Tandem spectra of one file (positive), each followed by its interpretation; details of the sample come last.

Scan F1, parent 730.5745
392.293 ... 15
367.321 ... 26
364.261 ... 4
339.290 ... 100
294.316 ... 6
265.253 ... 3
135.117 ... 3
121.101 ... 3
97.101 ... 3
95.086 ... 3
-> The ion is C41H81NO7P+. Class: Glycerophospholipids. Confidence 0.99. tR 62.4 min.
Peak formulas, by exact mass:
294.316 = C20H40N+
339.290 = C21H39O3+
367.321 = C23H43O3+

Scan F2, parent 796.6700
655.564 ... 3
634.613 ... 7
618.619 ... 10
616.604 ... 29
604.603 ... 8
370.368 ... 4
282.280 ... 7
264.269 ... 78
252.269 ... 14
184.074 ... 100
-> Lipid: HexCer 18:1;O2/23:1 (C47H89NO8, [M+H]+). tR 62.5 min.
Peak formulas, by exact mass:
252.269 = C17H34N+
264.269 = C18H34N+
282.280 = C18H36NO+
370.368 = C23H48NO2+
604.603 = C40H78NO2+
616.604 = C41H78NO2+
618.619 = C41H80NO2+
634.613 = C41H80NO3+

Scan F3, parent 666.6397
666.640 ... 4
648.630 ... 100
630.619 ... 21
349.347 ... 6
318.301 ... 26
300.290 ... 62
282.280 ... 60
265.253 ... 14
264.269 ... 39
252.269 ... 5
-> Likely formula C42H83NO4 ([M+H]+, ion C42H84NO4+). Class: Sphingolipids. Confidence 1.00. tR 63.1 min.
Peak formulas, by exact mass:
252.269 = C17H34N+
264.269 = C18H34N+
265.253 = C18H33O+
282.280 = C18H36NO+
300.290 = C18H38NO2+
318.301 = C18H40NO3+
349.347 = C24H45O+
630.619 = C42H80NO2+
648.630 = C42H82NO3+
666.640 = precursor

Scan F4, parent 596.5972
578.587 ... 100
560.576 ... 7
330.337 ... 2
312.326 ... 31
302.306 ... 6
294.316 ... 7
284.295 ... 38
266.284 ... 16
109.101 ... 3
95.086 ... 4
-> [M+H]+ of Cer 38:0;O2, C38H77NO3; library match, given at the level the spectrum supports. Class: ceramide. tR 63.1 min.
Peak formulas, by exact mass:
95.086 = C7H11+
109.101 = C8H13+
266.284 = C18H36N+
284.295 = C18H38NO+
294.316 = C20H40N+
302.306 = C18H40NO2+
312.326 = C20H42NO+
330.337 = C20H44NO2+
560.576 = C38H74NO+
578.587 = C38H76NO2+

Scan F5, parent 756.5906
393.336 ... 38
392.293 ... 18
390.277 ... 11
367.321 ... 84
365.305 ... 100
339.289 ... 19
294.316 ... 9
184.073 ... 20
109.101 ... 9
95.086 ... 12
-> The ion is C43H83NO7P+. Class: Glycerophospholipids. Confidence 1.00. tR 63.2 min.
Peak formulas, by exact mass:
95.086 = C7H11+
109.101 = C8H13+
184.073 = C5H15NO4P+
294.316 = C20H40N+
339.289 = C21H39O3+
365.305 = C23H41O3+
367.321 = C23H43O3+
390.277 = C20H41NO4P+
392.293 = C20H43NO4P+
393.336 = C25H45O3+

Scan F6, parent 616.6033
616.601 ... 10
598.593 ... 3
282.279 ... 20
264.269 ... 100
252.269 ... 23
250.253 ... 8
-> Cer 18:1;O2/23:1, C41H79NO3, [M+H-H2O]+; ceramide by its class-specific fragments. tR 63.3 min.
Peak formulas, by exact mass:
250.253 = C17H32N+
252.269 = C17H34N+
264.269 = C18H34N+
282.279 = C18H36NO+
616.601 = precursor

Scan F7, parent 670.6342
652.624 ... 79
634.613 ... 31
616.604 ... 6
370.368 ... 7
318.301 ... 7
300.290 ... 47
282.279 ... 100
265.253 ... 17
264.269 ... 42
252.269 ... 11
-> Likely formula C41H83NO5 ([M+H]+, ion C41H84NO5+). Confidence 1.00. tR 63.3 min.
Peak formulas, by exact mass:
252.269 = C17H34N+
264.269 = C18H34N+
265.253 = C18H33O+
282.279 = C18H36NO+
300.290 = C18H38NO2+
318.301 = C18H40NO3+
370.368 = C23H48NO2+
616.604 = C41H78NO2+
634.613 = C41H80NO3+
652.624 = C41H82NO4+

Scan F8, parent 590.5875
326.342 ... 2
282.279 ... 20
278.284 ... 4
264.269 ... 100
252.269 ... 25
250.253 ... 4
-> Level 3: Cer 18:1;O2/21:0 | C39H77NO3 | [M+H-H2O]+. tR 63.4 min.
Peak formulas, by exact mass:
252.269 = C17H34N+
264.269 = C18H34N+
282.279 = C18H36NO+

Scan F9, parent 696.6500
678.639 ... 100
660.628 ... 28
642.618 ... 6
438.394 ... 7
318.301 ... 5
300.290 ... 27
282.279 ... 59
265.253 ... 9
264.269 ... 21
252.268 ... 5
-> Likely formula C43H85NO5 ([M+H]+, ion C43H86NO5+). Class: Sphingolipids. Confidence 0.99. tR 63.5 min.
Peak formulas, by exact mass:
252.268 = C17H34N+
264.269 = C18H34N+
265.253 = C18H33O+
282.279 = C18H36NO+
300.290 = C18H38NO2+
318.301 = C18H40NO3+
438.394 = C27H52NO3+
642.618 = C43H80NO2+
660.628 = C43H82NO3+
678.639 = C43H84NO4+

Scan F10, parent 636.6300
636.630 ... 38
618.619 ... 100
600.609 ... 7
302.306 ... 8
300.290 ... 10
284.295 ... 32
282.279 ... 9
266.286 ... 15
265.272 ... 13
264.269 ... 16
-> The ion is C41H82NO3+. Class: Sphingolipids. Confidence 1.00. tR 64.1 min.
Peak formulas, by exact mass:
264.269 = C18H34N+
266.286 = C18H36N+
282.279 = C18H36NO+
284.295 = C18H38NO+
300.290 = C18H38NO2+
302.306 = C18H40NO2+
600.609 = C41H78NO+
618.619 = C41H80NO2+
636.630 = precursor

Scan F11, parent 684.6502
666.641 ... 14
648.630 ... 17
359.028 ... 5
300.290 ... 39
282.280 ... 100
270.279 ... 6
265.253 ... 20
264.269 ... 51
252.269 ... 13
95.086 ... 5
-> The ion is C42H86NO5+. Confidence 1.00. tR 64.2 min.
Peak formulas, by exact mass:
95.086 = C7H11+
252.269 = C17H34N+
264.269 = C18H34N+
265.253 = C18H33O+
270.279 = C17H36NO+
282.280 = C18H36NO+
300.290 = C18H38NO2+
648.630 = C42H82NO3+
666.641 = C42H84NO4+

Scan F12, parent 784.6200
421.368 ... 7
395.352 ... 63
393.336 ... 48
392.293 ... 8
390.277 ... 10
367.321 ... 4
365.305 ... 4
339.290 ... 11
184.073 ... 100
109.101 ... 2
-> [M+H]+ of PE O-40:3, C45H86NO7P. Confidence 0.97. tR 64.9 min.
Peak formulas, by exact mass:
184.073 = C5H15NO4P+
339.290 = C21H39O3+
367.321 = C23H43O3+
390.277 = C20H41NO4P+
393.336 = C25H45O3+
395.352 = C25H47O3+
421.368 = C27H49O3+

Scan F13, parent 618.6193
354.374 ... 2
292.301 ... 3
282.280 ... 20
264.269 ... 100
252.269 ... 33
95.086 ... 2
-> The ion is C41H80NO2+. Class: Sphingolipids. Confidence 1.00. tR 65.0 min.
Peak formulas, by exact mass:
252.269 = C17H34N+
264.269 = C18H34N+
282.280 = C18H36NO+

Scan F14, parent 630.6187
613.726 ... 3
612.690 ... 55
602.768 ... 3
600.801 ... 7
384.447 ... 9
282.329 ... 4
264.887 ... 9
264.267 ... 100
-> Fragments are those of a ceramide. Mass fits Cer 18:1;O2/24:1, C42H81NO3, as [M+H-H2O]+. tR 65.3 min.

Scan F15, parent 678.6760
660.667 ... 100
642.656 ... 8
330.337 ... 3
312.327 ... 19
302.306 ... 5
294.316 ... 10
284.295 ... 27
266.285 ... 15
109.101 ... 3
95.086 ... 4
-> Likely formula C44H87NO3 ([M+H]+, ion C44H88NO3+). Class: Sphingolipids. Confidence 0.99. tR 66.3 min.
Peak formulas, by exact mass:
95.086 = C7H11+
266.285 = C18H36N+
284.295 = C18H38NO+
294.316 = C20H40N+
302.306 = C18H40NO2+
312.327 = C20H42NO+
642.656 = C44H84NO+
660.667 = C44H86NO2+

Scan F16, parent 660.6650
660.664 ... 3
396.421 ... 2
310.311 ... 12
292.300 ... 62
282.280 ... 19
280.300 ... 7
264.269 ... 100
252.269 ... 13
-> Fragments are those of a ceramide. Mass fits Cer 44:1;O2, C44H87NO3, as [M+H-H2O]+. tR 67.2 min.
Peak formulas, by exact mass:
252.269 = C17H34N+
264.269 = C18H34N+
280.300 = C19H38N+
282.280 = C18H36NO+
292.300 = C20H38N+
310.311 = C20H40NO+
660.664 = precursor

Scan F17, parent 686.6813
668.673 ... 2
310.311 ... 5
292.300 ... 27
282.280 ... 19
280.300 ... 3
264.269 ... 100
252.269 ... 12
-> Head-group and chain ions give ceramide: Cer 18:1;O2/28:1, C46H89NO3, [M+H-H2O]+. tR 67.3 min.
Peak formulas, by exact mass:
252.269 = C17H34N+
264.269 = C18H34N+
282.280 = C18H36NO+
292.300 = C20H38N+
310.311 = C20H40NO+

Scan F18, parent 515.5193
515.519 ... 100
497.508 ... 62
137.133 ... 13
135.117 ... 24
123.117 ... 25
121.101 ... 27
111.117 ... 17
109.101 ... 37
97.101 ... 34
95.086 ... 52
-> Best ion formula, uncertain: C36H67O+. Confidence 0.79. tR 67.8 min.
Peak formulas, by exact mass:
95.086 = C7H11+
97.101 = C7H13+
109.101 = C8H13+
111.117 = C8H15+
121.101 = C9H13+
123.117 = C9H15+
135.117 = C10H15+
137.133 = C10H17+
497.508 = C36H65+
515.519 = precursor

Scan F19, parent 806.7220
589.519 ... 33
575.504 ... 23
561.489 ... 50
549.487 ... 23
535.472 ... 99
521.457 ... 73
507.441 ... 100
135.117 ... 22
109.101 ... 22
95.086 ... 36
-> The ion is C50H96NO6+. Class: Glycerolipids. Confidence 1.00. tR 69.2 min.
Peak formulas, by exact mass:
95.086 = C7H11+
109.101 = C8H13+
135.117 = C10H15+
507.441 = C32H59O4+
521.457 = C33H61O4+
535.472 = C34H63O4+
549.487 = C35H65O4+
561.489 = C36H65O4+
575.504 = C37H67O4+
589.519 = C38H69O4+

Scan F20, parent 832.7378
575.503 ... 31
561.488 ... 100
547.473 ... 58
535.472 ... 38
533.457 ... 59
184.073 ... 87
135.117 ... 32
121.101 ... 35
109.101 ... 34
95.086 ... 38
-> Formula only (level 4): ion C52H98NO6+; adduct uncertain. tR 69.4 min.
Peak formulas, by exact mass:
95.086 = C7H11+
109.101 = C8H13+
121.101 = C9H13+
135.117 = C10H15+
184.073 = C9H12O4+•
533.457 = C34H61O4+
535.472 = C34H63O4+
547.473 = C35H63O4+
561.488 = C36H65O4+
575.503 = C37H67O4+

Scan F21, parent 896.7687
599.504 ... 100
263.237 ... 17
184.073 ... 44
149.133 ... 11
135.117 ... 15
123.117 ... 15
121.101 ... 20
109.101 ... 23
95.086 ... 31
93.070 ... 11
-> triacylglycerol; TG 54:6; C57H98O6; [M+NH4]+. tR 69.4 min.
Peak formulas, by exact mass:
93.070 = C7H9+
95.086 = C7H11+
109.101 = C8H13+
121.101 = C9H13+
123.117 = C9H15+
135.117 = C10H15+
149.133 = C11H17+
263.237 = C18H31O+
599.504 = C39H67O4+

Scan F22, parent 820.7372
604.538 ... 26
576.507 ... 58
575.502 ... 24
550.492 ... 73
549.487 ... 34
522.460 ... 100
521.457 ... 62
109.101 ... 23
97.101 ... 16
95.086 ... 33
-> [M+NH4]+ of TG 48:2, C51H94O6 (rule-based lipid annotation). Only the total of carbons and double bonds is known. tR 69.5 min.
Peak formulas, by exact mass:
95.086 = C7H11+
97.101 = C7H13+
109.101 = C8H13+
521.457 = C33H61O4+
549.487 = C35H65O4+
575.502 = C37H67O4+

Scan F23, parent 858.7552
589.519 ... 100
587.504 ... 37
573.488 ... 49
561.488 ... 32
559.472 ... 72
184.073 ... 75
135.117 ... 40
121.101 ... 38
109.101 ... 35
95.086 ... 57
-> [M+NH4]+ of TG 51:4, C54H96O6 (rule-based lipid annotation). tR 69.8 min.
Peak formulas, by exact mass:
95.086 = C7H11+
109.101 = C8H13+
121.101 = C9H13+
135.117 = C10H15+
559.472 = C36H63O4+
561.488 = C36H65O4+
573.488 = C37H65O4+
587.504 = C38H67O4+
589.519 = C38H69O4+

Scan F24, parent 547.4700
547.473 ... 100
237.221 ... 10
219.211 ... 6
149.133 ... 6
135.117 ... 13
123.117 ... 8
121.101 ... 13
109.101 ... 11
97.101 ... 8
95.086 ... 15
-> The ion is C35H63O4+. Class: Glycerolipids. Confidence 0.97. tR 69.9 min.
Peak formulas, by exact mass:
95.086 = C7H11+
97.101 = C7H13+
109.101 = C8H13+
121.101 = C9H13+
123.117 = C9H15+
135.117 = C10H15+
149.133 = C11H17+
219.211 = C16H27+
237.221 = C16H29O+
547.473 = precursor

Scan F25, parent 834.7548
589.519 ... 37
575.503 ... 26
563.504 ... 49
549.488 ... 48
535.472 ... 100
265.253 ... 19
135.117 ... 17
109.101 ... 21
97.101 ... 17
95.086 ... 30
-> [M+NH4]+ of TG 49:2, C52H96O6 (rule-based lipid annotation). tR 70.0 min.
Peak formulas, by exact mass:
95.086 = C7H11+
97.101 = C7H13+
109.101 = C8H13+
135.117 = C10H15+
265.253 = C18H33O+
535.472 = C34H63O4+
549.488 = C35H65O4+
563.504 = C36H67O4+
575.503 = C37H67O4+
589.519 = C38H69O4+

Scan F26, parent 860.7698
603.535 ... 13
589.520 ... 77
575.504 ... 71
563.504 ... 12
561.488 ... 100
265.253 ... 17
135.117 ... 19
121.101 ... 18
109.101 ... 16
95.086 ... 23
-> Lipid: TG 51:3 (C54H98O6, [M+NH4]+). tR 70.1 min.
Peak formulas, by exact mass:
95.086 = C7H11+
109.101 = C8H13+
121.101 = C9H13+
135.117 = C10H15+
265.253 = C18H33O+
561.488 = C36H65O4+
563.504 = C36H67O4+
575.504 = C37H67O4+
589.520 = C38H69O4+
603.535 = C39H71O4+

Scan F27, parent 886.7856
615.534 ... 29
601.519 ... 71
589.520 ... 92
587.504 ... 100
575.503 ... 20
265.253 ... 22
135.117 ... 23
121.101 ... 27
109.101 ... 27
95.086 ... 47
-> triacylglycerol; TG 53:4; C56H100O6; [M+NH4]+. tR 70.3 min.
Peak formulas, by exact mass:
95.086 = C7H11+
109.101 = C8H13+
121.101 = C9H13+
135.117 = C10H15+
265.253 = C18H33O+
575.503 = C37H67O4+
587.504 = C38H67O4+
589.520 = C38H69O4+
601.519 = C39H69O4+
615.534 = C40H71O4+

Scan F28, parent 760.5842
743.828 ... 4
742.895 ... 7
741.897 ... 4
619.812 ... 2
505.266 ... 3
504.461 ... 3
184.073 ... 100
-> phosphatidylcholine; PC 34:1; C42H82NO8P; [M+H]+. tR 70.8 min.
Peak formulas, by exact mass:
184.073 = C5H15NO4P+

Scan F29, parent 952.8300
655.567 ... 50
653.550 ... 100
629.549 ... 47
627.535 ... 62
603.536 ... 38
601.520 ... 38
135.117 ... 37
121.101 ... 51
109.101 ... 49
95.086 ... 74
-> [M+NH4]+ of TG 58:6, C61H106O6 (rule-based lipid annotation). Only the total of carbons and double bonds is known. tR 70.8 min.
Peak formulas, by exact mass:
95.086 = C7H11+
109.101 = C8H13+
121.101 = C9H13+
135.117 = C10H15+
601.520 = C39H69O4+
603.536 = C39H71O4+
627.535 = C41H71O4+
629.549 = C41H73O4+
653.550 = C43H73O4+
655.567 = C43H75O4+

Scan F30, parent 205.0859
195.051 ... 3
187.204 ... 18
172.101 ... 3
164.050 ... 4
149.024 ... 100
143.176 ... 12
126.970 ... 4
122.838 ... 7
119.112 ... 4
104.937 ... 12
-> The ion is C12H13O3+. Confidence 0.94. tR 70.9 min.
Peak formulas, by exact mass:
149.024 = C8H5O3+

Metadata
Organism: Homo sapiens
Acquired on: LTQ Orbitrap Velos
Sample metadata: method: lipidomics, positive mode, LC-MS/MS, LTQ Orbitrap Velos; treatment: icMERS-CoV infection; time: 12 h; extract: MPLEx chloroform/methanol, lipid phase; material: primary human airway epithelial cells
Study: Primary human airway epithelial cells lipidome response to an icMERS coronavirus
